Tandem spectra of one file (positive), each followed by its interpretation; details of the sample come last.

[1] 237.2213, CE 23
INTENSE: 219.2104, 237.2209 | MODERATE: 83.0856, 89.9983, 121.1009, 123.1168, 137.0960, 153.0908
Ion formula C16H29O+; adduct and structure open. Elutes at 3.2 min.
Peaks: m/z 83.0856 C6H11+ | m/z 121.1009 C9H13+ | m/z 123.1168 C9H15+ | m/z 137.0960 C9H13O+ | m/z 219.2104 C16H27+ (H2O lost) | m/z 237.2209 C16H29O+ precursor

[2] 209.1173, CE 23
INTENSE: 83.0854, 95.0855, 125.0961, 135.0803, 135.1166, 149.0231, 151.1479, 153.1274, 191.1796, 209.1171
Ion formula C12H17O3+; adduct and structure open. Elutes at 3.2 min.
Peaks: m/z 83.0854 C6H11+ | m/z 95.0855 C7H11+ | m/z 125.0961 C8H13O+ (C4H4O2 lost) | m/z 135.0803 C9H11O+ (C3H6O2 lost) | m/z 135.1166 C10H15+ (C2H2O3 lost) | m/z 153.1274 C10H17O+ (C2O2 lost) | m/z 209.1171 C12H17O3+ precursor

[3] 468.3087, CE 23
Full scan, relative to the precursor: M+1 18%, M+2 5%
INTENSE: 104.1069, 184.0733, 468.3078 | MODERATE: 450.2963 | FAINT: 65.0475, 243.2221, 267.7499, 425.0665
Lipid: LPC 14:0 (C22H46NO7P, [M+H]+). The spectrum gives chain length, not branching or attachment site. Elutes at 3.3 min.
Peaks: m/z 104.1069 C5H14NO+ | m/z 184.0733 C5H15NO4P+ | m/z 468.3078 C22H47NO7P+ precursor

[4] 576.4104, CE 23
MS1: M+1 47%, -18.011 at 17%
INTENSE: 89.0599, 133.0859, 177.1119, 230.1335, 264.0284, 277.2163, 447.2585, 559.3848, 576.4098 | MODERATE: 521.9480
Ion formula C30H58NO9+; adduct and structure open. Elutes at 3.4 min.
Peaks: m/z 89.0599 C4H9O2+ | m/z 133.0859 C6H13O3+ | m/z 177.1119 C8H17O4+ | m/z 277.2163 C18H29O2+ | m/z 447.2585 C22H39O9+ | m/z 559.3848 C30H55O9+ (NH3 lost) | m/z 576.4098 C30H58NO9+ precursor

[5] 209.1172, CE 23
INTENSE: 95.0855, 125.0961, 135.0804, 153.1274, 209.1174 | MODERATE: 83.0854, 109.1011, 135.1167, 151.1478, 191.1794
Ion formula C12H17O3+; adduct and structure open. Elutes at 3.5 min.
Peaks: m/z 83.0854 C6H11+ | m/z 95.0855 C7H11+ | m/z 109.1011 C8H13+ | m/z 125.0961 C8H13O+ (C4H4O2 lost) | m/z 135.0804 C9H11O+ (C3H6O2 lost) | m/z 135.1167 C10H15+ (C2H2O3 lost) | m/z 153.1274 C10H17O+ (C2O2 lost) | m/z 209.1174 C12H17O3+ precursor

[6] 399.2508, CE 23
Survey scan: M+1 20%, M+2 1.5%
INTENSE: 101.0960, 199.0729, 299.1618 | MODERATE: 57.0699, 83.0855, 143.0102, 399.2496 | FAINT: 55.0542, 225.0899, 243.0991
[M+H]+ of Tri(butoxyethyl)phosphate (C18H39O7P); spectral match. C(CC)COCCOP(=O)(OCCOCCCC)OCCOCCCC Regioisomers cannot be ruled out by MS2. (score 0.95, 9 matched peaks). Elutes at 3.5 min.
Peaks: m/z 55.0542 C4H7+ | m/z 57.0699 C4H9+ (*CCCC) | m/z 83.0855 C6H11+ | m/z 101.0960 C6H13O+ (*CCOCCCC) | m/z 143.0102 C2H8O5P+ | m/z 199.0729 C6H16O5P+ | m/z 243.0991 C8H20O6P+ | m/z 299.1618 C12H28O6P+ (*OP(=O)(OCCOCCCC)OCCOCCCC) | m/z 399.2496 C18H40O7P+ precursor

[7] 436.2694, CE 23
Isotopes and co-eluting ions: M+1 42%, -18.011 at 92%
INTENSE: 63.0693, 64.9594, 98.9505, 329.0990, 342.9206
Unknown. Elutes at 3.5 min.

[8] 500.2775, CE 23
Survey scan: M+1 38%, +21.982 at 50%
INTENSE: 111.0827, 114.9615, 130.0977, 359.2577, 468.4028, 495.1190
lysophosphatidylethanolamine; LPE 20:5; C25H42NO7P; [M+H]+. Elutes at 3.6 min.
Peaks: m/z 359.2577 C23H35O3+

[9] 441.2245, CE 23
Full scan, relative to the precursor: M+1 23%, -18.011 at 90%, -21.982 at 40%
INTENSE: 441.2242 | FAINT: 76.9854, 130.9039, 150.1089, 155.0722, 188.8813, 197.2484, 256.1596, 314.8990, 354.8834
Unknown. Elutes at 3.6 min.

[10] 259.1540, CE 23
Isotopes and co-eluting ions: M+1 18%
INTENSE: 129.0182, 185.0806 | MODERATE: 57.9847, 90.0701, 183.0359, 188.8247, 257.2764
C13H23O5+; most likely C13H22O5 as [M+H]+. No structure assigned. Elutes at 3.6 min.
Candidates for C13H22O5 [M+H]+, with the chance of each: dibutyl 3-oxopentanedioate, CCCCOC(=O)CC(=O)CC(=O)OCCCC (0.08) | dibutyl 2-acetylpropanedioate, CCCCOC(=O)C(C(C)=O)C(=O)OCCCC (0.04) | none of these (0.88)
Peaks: m/z 129.0182 C5H5O4+ | m/z 185.0806 C9H13O4+ (C4H10O lost)

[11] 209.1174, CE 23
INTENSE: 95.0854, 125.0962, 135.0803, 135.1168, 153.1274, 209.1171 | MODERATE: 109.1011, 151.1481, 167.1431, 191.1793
Ion formula C12H17O3+; adduct and structure open. Elutes at 3.6 min.
Peaks: m/z 95.0854 C7H11+ | m/z 109.1011 C8H13+ | m/z 125.0962 C8H13O+ (C4H4O2 lost) | m/z 135.0803 C9H11O+ (C3H6O2 lost) | m/z 135.1168 C10H15+ (C2H2O3 lost) | m/z 153.1274 C10H17O+ (C2O2 lost) | m/z 209.1171 C12H17O3+ precursor

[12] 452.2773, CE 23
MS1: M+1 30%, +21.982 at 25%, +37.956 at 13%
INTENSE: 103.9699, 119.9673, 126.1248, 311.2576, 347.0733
Level 3: LPE 16:1 | C21H42NO7P | [M+H]+. Elutes at 3.7 min.
Peaks: m/z 311.2576 C19H35O3+

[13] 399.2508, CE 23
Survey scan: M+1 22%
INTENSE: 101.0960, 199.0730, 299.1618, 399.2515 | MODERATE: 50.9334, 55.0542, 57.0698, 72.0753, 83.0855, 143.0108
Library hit: Tri(butoxyethyl)phosphate; C18H39O7P; [M+H]+; CCCCOCCOP(=O)(OCCOCCCC)OCCOCCCC. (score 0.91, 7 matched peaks). Elutes at 3.7 min.
Peaks: m/z 55.0542 C4H7+ | m/z 57.0698 C4H9+ (*CCCC) | m/z 83.0855 C6H11+ | m/z 101.0960 C6H13O+ (*CCOCCCC) | m/z 143.0108 C2H8O5P+ | m/z 199.0730 C6H16O5P+ | m/z 299.1618 C12H28O6P+ (*OP(=O)(OCCOCCCC)OCCOCCCC) | m/z 399.2515 C18H40O7P+ precursor

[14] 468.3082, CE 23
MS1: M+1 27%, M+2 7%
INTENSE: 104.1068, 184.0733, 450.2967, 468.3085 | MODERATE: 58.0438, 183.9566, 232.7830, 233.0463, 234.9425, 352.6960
lysophosphatidylcholine; LPC 14:0; C22H46NO7P; [M+H]+. Branching and the place of the chain on the backbone are not determined. Elutes at 3.7 min.
Peaks: m/z 104.1068 C5H14NO+ | m/z 184.0733 C5H15NO4P+ | m/z 450.2967 C22H45NO6P+ (H2O lost) | m/z 468.3085 C22H47NO7P+ precursor

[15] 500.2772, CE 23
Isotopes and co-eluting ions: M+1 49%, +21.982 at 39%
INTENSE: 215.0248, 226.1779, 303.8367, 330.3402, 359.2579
Level 3: LPE 20:5 | C25H42NO7P | [M+H]+. Elutes at 3.8 min.
Peaks: m/z 359.2579 C23H35O3+

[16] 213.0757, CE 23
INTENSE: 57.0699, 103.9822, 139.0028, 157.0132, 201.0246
C10H13O5+; most likely C10H12O5 as [M+H]+. No structure assigned. Elutes at 3.8 min.
Candidates for C10H12O5 [M+H]+, with the chance of each: 2-butoxycarbonylfuran-3-carboxylic acid, CCCCOC(=O)c1occc1C(=O)O (0.08) | 3-butoxycarbonylfuran-2-carboxylic acid, CCCCOC(=O)c1ccoc1C(=O)O (0.03) | none of these (0.89)
Peaks: m/z 57.0699 C4H9+ | m/z 157.0132 C6H5O5+ (C4H8 lost)

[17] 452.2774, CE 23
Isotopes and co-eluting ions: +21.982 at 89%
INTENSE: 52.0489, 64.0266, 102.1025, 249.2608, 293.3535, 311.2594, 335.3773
Level 3: LPE 16:1 | C21H42NO7P | [M+H]+. Double-bond position and branching are not determined. Elutes at 3.8 min.

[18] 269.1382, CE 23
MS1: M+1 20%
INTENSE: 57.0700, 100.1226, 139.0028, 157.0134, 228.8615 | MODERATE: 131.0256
C14H21O5+; most likely C14H20O5 as [M+H]+. No structure assigned. Elutes at 3.9 min.
Peaks: m/z 57.0700 C4H9+ | m/z 157.0134 C6H5O5+

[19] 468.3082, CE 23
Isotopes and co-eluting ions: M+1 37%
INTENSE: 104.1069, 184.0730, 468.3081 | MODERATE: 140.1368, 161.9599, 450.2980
Lipid: LPC 14:0 (C22H46NO7P, [M+H]+). The spectrum gives chain length, not branching or attachment site. Elutes at 3.9 min.
Peaks: m/z 104.1069 C5H14NO+ | m/z 184.0730 C5H15NO4P+ | m/z 450.2980 C22H45NO6P+ (H2O lost) | m/z 468.3081 C22H47NO7P+ precursor

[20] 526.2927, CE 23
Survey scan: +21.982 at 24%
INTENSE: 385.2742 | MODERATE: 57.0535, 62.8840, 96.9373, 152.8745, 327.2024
LPE 22:6, C27H44NO7P, [M+H]+; lysophosphatidylethanolamine by its class-specific fragments. Double-bond position and branching are not determined. Elutes at 4.0 min.
Peaks: m/z 385.2742 C25H37O3+

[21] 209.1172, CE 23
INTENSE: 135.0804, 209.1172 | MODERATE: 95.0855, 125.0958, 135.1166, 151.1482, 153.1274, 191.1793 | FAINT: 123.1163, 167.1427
Ion formula C12H17O3+; adduct and structure open. Elutes at 4.0 min.
Peaks: m/z 95.0855 C7H11+ | m/z 123.1163 C9H15+ (C3H2O3 lost) | m/z 125.0958 C8H13O+ (C4H4O2 lost) | m/z 135.0804 C9H11O+ (C3H6O2 lost) | m/z 135.1166 C10H15+ (C2H2O3 lost) | m/z 153.1274 C10H17O+ (C2O2 lost) | m/z 209.1172 C12H17O3+ precursor

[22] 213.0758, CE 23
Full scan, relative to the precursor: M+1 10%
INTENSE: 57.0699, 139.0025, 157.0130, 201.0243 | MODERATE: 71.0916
C10H13O5+; most likely C10H12O5 as [M+H]+. No structure assigned. Class: Furans. Elutes at 4.0 min.
Candidates for C10H12O5 [M+H]+, with the chance of each: 2-butoxycarbonylfuran-3-carboxylic acid, CCCCOC(=O)c1occc1C(=O)O (0.09) | 3-butoxycarbonylfuran-2-carboxylic acid, CCCCOC(=O)c1ccoc1C(=O)O (0.03) | none of these (0.88)
Peaks: m/z 57.0699 C4H9+ | m/z 157.0130 C6H5O5+ (C4H8 lost)

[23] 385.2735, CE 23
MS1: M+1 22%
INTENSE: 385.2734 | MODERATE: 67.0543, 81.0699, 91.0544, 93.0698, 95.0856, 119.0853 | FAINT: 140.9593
Ion formula C25H37O3+; adduct and structure open. May be an in-source fragment. Elutes at 4.0 min.
Peaks: m/z 67.0543 C5H7+ | m/z 81.0699 C6H9+ | m/z 91.0544 C7H7+ | m/z 93.0698 C7H9+ | m/z 95.0856 C7H11+ | m/z 119.0853 C9H11+ | m/z 385.2734 C25H37O3+ precursor

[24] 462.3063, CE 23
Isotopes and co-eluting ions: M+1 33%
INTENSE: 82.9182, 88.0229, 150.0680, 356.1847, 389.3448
Not annotated. Elutes at 4.1 min.

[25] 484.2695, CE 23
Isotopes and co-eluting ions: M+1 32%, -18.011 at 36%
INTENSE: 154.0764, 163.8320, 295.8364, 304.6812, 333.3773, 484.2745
Unassigned. Elutes at 4.1 min.

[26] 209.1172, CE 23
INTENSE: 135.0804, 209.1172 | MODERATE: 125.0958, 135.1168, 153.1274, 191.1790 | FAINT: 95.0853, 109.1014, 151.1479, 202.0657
Ion formula C12H17O3+; adduct and structure open. Elutes at 4.2 min.
Peaks: m/z 95.0853 C7H11+ | m/z 109.1014 C8H13+ | m/z 125.0958 C8H13O+ (C4H4O2 lost) | m/z 135.0804 C9H11O+ (C3H6O2 lost) | m/z 135.1168 C10H15+ (C2H2O3 lost) | m/z 153.1274 C10H17O+ (C2O2 lost) | m/z 209.1172 C12H17O3+ precursor

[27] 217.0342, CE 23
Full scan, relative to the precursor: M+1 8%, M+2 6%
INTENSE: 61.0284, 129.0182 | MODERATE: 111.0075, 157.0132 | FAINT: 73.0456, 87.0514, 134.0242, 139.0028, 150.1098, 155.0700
C8H9O7+; most likely C8H8O7 as [M+H]+. No structure assigned. Elutes at 4.2 min.
Candidates for C8H10O8 [M+H-H2O]+, with the chance of each: Citric acid acetate, CC(=O)OC(CC(=O)O)(CC(=O)O)C(=O)O (0.10) | Acetyl citrate, CC(=O)OC(=O)CC(O)(CC(=O)O)C(=O)O (0.09) | 3-acetyloxycarbonyl-3-hydroxypentanedioic acid, CC(=O)OC(=O)C(O)(CC(=O)O)CC(=O)O (0.04) | none of these (0.77)
Peaks: m/z 61.0284 C2H5O2+ | m/z 111.0075 C5H3O3+ | m/z 129.0182 C5H5O4+ (C3H4O3 lost) | m/z 157.0132 C6H5O5+ (C2H4O2 lost)

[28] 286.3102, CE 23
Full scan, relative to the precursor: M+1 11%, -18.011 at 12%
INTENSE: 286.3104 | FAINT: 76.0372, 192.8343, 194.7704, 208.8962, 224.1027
Not annotated. Elutes at 4.2 min.

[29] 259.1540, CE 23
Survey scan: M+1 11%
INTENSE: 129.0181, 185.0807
C13H23O5+; most likely C13H22O5 as [M+H]+. No structure assigned. Elutes at 4.3 min.
Candidates for C13H22O5 [M+H]+, with the chance of each: bis(2-methylpropyl) 3-oxopentanedioate, CC(C)COC(=O)CC(=O)CC(=O)OCC(C)C (0.07) | dibutyl 3-oxopentanedioate, CCCCOC(=O)CC(=O)CC(=O)OCCCC (0.07) | dibutyl 2-acetylpropanedioate, CCCCOC(=O)C(C(C)=O)C(=O)OCCCC (0.06) | bis(2-methylpropyl) 2-acetylpropanedioate, CC(=O)C(C(=O)OCC(C)C)C(=O)OCC(C)C (0.05) | none of these (0.75)
Peaks: m/z 129.0181 C5H5O4+ | m/z 185.0807 C9H13O4+ (C4H10O lost)

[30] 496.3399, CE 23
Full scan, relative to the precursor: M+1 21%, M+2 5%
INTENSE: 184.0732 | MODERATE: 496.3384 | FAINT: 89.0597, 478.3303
Ion formula C24H51NO7P+; adduct and structure open. Elutes at 4.3 min.
Peaks: m/z 184.0732 C5H15NO4P+ | m/z 478.3303 C24H49NO6P+ (H2O lost) | m/z 496.3384 C24H51NO7P+ precursor

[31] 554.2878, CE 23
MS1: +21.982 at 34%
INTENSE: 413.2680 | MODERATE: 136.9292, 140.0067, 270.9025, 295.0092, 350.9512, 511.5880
Unknown. Elutes at 4.3 min.

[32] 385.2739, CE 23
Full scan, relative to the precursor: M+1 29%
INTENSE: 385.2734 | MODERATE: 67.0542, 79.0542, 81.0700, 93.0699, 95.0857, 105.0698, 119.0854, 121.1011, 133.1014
Ion formula C25H37O3+; adduct and structure open. Elutes at 4.4 min.
Peaks: m/z 67.0542 C5H7+ | m/z 79.0542 C6H7+ | m/z 81.0700 C6H9+ | m/z 93.0699 C7H9+ | m/z 95.0857 C7H11+ | m/z 105.0698 C8H9+ | m/z 119.0854 C9H11+ | m/z 121.1011 C9H13+ | m/z 133.1014 C10H13+ | m/z 385.2734 C25H37O3+ precursor

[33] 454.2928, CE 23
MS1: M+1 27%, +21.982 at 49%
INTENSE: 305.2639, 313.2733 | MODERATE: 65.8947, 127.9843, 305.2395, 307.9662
Lipid: LPE 16:0 (C21H44NO7P, [M+H]+). The spectrum gives chain length, not branching or attachment site. Elutes at 4.4 min.
Peaks: m/z 313.2733 C19H37O3+

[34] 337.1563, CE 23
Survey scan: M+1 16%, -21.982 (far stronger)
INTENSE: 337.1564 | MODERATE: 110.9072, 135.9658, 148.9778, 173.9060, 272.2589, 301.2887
Unassigned. Elutes at 4.4 min.

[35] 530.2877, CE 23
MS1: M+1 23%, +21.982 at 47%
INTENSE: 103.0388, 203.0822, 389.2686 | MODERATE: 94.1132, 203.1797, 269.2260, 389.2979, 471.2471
Ion formula C26H45NO8P+; adduct and structure open. Elutes at 4.5 min.
Peaks: m/z 103.0388 C4H7O3+ | m/z 203.0822 C9H16O3P+ | m/z 203.1797 C15H23+ | m/z 269.2260 C20H29+ | m/z 389.2686 C24H37O4+

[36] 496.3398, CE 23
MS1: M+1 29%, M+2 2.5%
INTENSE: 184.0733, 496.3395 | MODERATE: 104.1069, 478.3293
Ion formula C24H51NO7P+; adduct and structure open. Class: Glycerophospholipids. Elutes at 4.5 min.
Peaks: m/z 104.1069 C5H14NO+ | m/z 184.0733 C5H15NO4P+ | m/z 478.3293 C24H49NO6P+ (H2O lost) | m/z 496.3395 C24H51NO7P+ precursor

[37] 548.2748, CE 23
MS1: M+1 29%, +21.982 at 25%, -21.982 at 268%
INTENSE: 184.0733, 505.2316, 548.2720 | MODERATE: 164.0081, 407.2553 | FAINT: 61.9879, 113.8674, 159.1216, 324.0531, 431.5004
Ion formula C27H44NNaO7P+; adduct and structure open. Class: Glycerophospholipids. Elutes at 4.5 min.
Peaks: m/z 164.0081 C2H8NNaO4P+ | m/z 407.2553 C25H36NaO3+ | m/z 505.2316 C25H39NaO7P+ (C2H5N lost) | m/z 548.2720 C27H44NNaO7P+ precursor

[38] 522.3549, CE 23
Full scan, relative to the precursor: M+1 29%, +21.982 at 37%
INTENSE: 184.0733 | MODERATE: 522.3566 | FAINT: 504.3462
Ion formula C26H53NO7P+; adduct and structure open. Elutes at 4.5 min.
Peaks: m/z 184.0733 C5H15NO4P+ | m/z 522.3566 C26H53NO7P+ precursor

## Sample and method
Sample origin: Homo sapiens
Instrument: Thermo Orbitrap Exploris 240
Sample metadata: material: cultured fibroblast cells; treatment: HCMV infection (TB40/E-GFP); time: 72 hours post infection; strain: HFF-hTERT fibroblasts; sample source: Primary human fibroblast cells (HFF)
Title: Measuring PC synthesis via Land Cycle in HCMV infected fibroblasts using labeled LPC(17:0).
